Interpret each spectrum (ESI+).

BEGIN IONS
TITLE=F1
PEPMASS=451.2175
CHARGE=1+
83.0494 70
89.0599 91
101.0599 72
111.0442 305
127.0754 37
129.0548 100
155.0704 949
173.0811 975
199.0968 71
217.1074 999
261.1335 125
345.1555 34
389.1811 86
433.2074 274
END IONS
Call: Likely formula C20H34O11 ([M+H]+, ion C20H35O11+). Class: Carboxylic acids and derivatives. Retention time: 363 s.
Peaks:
- 433.2074: C20H33O10+ (H2O lost)
- 389.1811: C18H29O9+ (C2H6O2 lost)
- 261.1335: C12H21O6+ (C8H14O5 lost)
- 217.1074: C10H17O5+
- 199.0968: C10H15O4+
- 173.0811: C8H13O4+
- 155.0704: C8H11O3+
- 129.0548: C6H9O3+
- 111.0442: C6H7O2+
- 101.0599: C5H9O2+
- 89.0599: C4H9O2+
- 83.0494: C5H7O+
Candidates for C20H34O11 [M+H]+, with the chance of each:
- O=C(O)CCCCC(=O)OCCOCCOC(=O)CCCCC(=O)OCCOCCO (in silico) (0.08)
- O=C(CCCCC(=O)OCCOCCOC(=O)CCCCC(=O)OCCO)OCCO (in silico) (0.06)
- other (0.86)

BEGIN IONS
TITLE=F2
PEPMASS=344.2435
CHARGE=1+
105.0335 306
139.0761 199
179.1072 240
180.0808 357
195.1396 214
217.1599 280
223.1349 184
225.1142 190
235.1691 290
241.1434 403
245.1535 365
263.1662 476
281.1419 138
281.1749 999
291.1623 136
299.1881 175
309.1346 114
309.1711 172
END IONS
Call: Likely formula C18H30O5 ([M+NH4]+, ion C18H34NO5+). Retention time: 383 s.
Peaks:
- 281.1749: C16H25O4+ (C2H9NO lost)
- 245.1535: C16H21O2+ (C2H13NO3 lost)
- 241.1434: C13H21O4+ (C5H13NO lost)
- 235.1691: C15H23O2+ (C3H11NO3 lost)
- 217.1599: C15H21O+ (C3H13NO4 lost)
- 179.1072: C11H15O2+ (C7H19NO3 lost)
- 139.0761: C8H11O2+
- 105.0335: C7H5O+

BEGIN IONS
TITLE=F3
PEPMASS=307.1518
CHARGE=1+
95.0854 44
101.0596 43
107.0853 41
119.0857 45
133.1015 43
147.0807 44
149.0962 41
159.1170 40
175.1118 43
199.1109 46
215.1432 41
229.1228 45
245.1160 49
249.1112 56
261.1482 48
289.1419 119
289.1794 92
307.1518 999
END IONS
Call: Likely formula C15H24O5 ([M+Na]+, ion C15H24NaO5+). Retention time: 375 s.
Peaks:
- 307.1518: C15H24NaO5+ precursor
- 289.1419: C15H22NaO4+ (H2O lost)
- 245.1160: C13H18NaO3+ (C2H6O2 lost)
- 229.1228: C15H17O2+ (H7NaO3 lost)
- 215.1432: C15H19O+ (H5NaO4 lost)
- 199.1109: C14H15O+ (CH9NaO4 lost)
- 175.1118: C12H15O+ (C3H9NaO4 lost)
- 159.1170: C12H15+ (C3H9NaO5 lost)
- 149.0962: C10H13O+ (C5H11NaO4 lost)
- 147.0807: C10H11O+ (C5H13NaO4 lost)
- 133.1015: C10H13+ (C5H11NaO5 lost)
- 119.0857: C9H11+ (C6H13NaO5 lost)
- 107.0853: C8H11+
- 101.0596: C5H9O2+
- 95.0854: C7H11+
Candidates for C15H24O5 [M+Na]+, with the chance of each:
- Dihydroartemisinin, CC1CCC2C(C)C(O)OC3OC4(C)CCC1C32OO4 (0.15)
- other (0.85)

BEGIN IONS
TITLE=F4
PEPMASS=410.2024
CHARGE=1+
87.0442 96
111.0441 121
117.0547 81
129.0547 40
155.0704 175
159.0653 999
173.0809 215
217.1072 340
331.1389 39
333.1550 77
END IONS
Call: Likely formula C17H28O10 ([M+NH4]+, ion C17H32NO10+). Retention time: 376 s.
Peaks:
- 333.1550: C15H25O8+ (C2H7NO2 lost)
- 217.1072: C10H17O5+ (C7H15NO5 lost)
- 173.0809: C8H13O4+
- 159.0653: C7H11O4+
- 155.0704: C8H11O3+
- 117.0547: C5H9O3+
- 111.0441: C6H7O2+
- 87.0442: C4H7O2+

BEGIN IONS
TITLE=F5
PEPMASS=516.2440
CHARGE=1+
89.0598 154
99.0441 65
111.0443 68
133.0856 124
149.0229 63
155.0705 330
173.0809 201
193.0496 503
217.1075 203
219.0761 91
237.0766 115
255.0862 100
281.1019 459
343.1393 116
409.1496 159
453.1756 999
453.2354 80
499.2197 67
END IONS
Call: Likely formula C24H34O11 ([M+NH4]+, ion C24H38NO11+). Retention time: 414 s.
Peaks:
- 499.2197: C24H35O11+ (NH3 lost)
- 453.1756: C22H29O10+ (C2H9NO lost)
- 343.1393: C16H23O8+ (C8H15NO3 lost)
- 281.1019: C14H17O6+
- 255.0862: C12H15O6+
- 237.0766: C12H13O5+
- 217.1075: C10H17O5+
- 193.0496: C10H9O4+
- 173.0809: C8H13O4+
- 155.0705: C8H11O3+
- 149.0229: C8H5O3+
- 133.0856: C6H13O3+
- 111.0443: C6H7O2+
- 99.0441: C5H7O2+
- 89.0598: C4H9O2+

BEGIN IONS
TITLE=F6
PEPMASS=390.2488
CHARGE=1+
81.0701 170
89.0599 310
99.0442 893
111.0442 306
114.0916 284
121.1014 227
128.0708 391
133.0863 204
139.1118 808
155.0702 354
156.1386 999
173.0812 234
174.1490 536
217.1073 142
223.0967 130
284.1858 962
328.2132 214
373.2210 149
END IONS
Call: Composition C19H36NO7+; not identified further. Class: Fatty Acyls. Retention time: 419 s.
Peaks:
- 328.2132: C17H30NO5+ (C2H6O2 lost)
- 284.1858: C15H26NO4+ (C4H10O3 lost)
- 217.1073: C10H17O5+ (C9H19NO2 lost)
- 174.1490: C9H20NO2+
- 173.0812: C8H13O4+
- 156.1386: C9H18NO+
- 155.0702: C8H11O3+
- 139.1118: C9H15O+
- 133.0863: C6H13O3+
- 128.0708: C6H10NO2+
- 121.1014: C9H13+
- 114.0916: C6H12NO+
- 111.0442: C6H7O2+
- 99.0442: C5H7O2+
- 89.0599: C4H9O2+
- 81.0701: C6H9+

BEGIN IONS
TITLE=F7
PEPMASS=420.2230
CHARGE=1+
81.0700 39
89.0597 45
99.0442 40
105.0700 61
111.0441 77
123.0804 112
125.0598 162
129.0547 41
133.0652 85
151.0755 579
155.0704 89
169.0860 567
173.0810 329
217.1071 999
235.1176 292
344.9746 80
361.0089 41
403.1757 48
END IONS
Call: Likely formula C19H30O9 ([M+NH4]+, ion C19H34NO9+). Retention time: 378 s.
Peaks:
- 235.1176: C10H19O6+ (C9H15NO3 lost)
- 217.1071: C10H17O5+
- 173.0810: C8H13O4+
- 169.0860: C9H13O3+
- 155.0704: C8H11O3+
- 151.0755: C9H11O2+
- 133.0652: C9H9O+
- 129.0547: C6H9O3+
- 125.0598: C7H9O2+
- 123.0804: C8H11O+
- 111.0441: C6H7O2+
- 105.0700: C8H9+
- 89.0597: C4H9O2+

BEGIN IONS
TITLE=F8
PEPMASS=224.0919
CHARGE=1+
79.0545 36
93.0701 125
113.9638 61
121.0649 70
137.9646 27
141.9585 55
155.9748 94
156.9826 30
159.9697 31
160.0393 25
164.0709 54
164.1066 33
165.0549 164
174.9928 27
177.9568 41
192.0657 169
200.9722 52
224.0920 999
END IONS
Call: Composition C11H14NO4+; not identified further. Retention time: 403 s.
Peaks:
- 224.0920: C11H14NO4+ precursor
- 192.0657: C10H10NO3+ (CH4O lost)
- 165.0549: C9H9O3+ (C2H5NO lost)
- 164.0709: C9H10NO2+ (C2H4O2 lost)
- 160.0393: C9H6NO2+ (C2H8O2 lost)
- 121.0649: C8H9O+ (C3H5NO3 lost)
- 93.0701: C7H9+ (C4H5NO4 lost)
- 79.0545: C6H7+ (C5H7NO4 lost)

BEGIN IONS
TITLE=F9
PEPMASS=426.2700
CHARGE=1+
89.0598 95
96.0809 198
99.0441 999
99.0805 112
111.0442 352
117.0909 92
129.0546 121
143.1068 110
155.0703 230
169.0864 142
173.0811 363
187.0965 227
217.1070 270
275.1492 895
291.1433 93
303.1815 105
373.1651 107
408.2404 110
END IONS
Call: Likely formula C19H36O9 ([M+NH4]+, ion C19H40NO9+). Retention time: 371 s.
Peaks:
- 217.1070: C10H17O5+
- 187.0965: C9H15O4+
- 173.0811: C8H13O4+
- 169.0864: C9H13O3+
- 155.0703: C8H11O3+
- 143.1068: C8H15O2+
- 129.0546: C6H9O3+
- 117.0909: C6H13O2+
- 111.0442: C6H7O2+
- 99.0805: C6H11O+
- 99.0441: C5H7O2+
- 89.0598: C4H9O2+

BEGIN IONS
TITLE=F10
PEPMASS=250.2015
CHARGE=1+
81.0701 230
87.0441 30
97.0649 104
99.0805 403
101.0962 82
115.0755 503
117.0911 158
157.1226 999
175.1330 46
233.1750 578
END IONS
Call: Likely formula C12H24O4 ([M+NH4]+, ion C12H28NO4+). Retention time: 384 s.
Peaks:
- 233.1750: C12H25O4+ (NH3 lost)
- 175.1330: C9H19O3+ (C3H9NO lost)
- 157.1226: C9H17O2+ (C3H11NO2 lost)
- 117.0911: C6H13O2+ (C6H15NO2 lost)
- 115.0755: C6H11O2+ (C6H17NO2 lost)
- 101.0962: C6H13O+ (C6H15NO3 lost)
- 99.0805: C6H11O+ (C6H17NO3 lost)
- 97.0649: C6H9O+ (C6H19NO3 lost)
- 81.0701: C6H9+ (C6H19NO4 lost)

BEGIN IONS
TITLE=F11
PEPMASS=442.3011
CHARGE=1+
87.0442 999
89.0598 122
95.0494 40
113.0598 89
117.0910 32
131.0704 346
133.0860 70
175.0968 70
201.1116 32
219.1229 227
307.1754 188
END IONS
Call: Likely formula C20H40O9 ([M+NH4]+, ion C20H44NO9+). Retention time: 362 s.
Peaks:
- 219.1229: C10H19O5+
- 175.0968: C8H15O4+
- 133.0860: C6H13O3+
- 131.0704: C6H11O3+
- 113.0598: C6H9O2+
- 89.0598: C4H9O2+
- 87.0442: C4H7O2+

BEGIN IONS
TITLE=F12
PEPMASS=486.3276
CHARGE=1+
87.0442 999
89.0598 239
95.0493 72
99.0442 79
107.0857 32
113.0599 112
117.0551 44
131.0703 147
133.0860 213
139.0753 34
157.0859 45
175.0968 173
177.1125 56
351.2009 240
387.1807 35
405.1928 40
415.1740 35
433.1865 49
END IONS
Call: Likely formula C22H44O10 ([M+NH4]+, ion C22H48NO10+). Retention time: 372 s.
Peaks:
- 177.1125: C8H17O4+
- 175.0968: C8H15O4+
- 157.0859: C8H13O3+
- 133.0860: C6H13O3+
- 131.0703: C6H11O3+
- 117.0551: C5H9O3+
- 113.0599: C6H9O2+
- 99.0442: C5H7O2+
- 95.0493: C6H7O+
- 89.0598: C4H9O2+
- 87.0442: C4H7O2+

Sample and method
Source given for the study: environmental samples
Mass spectrometer: Q Exactive
Setting: coral reef
Material: reef water dissolved organic matter
Dataset: Moorea2021 Diel PearlJam Recharge
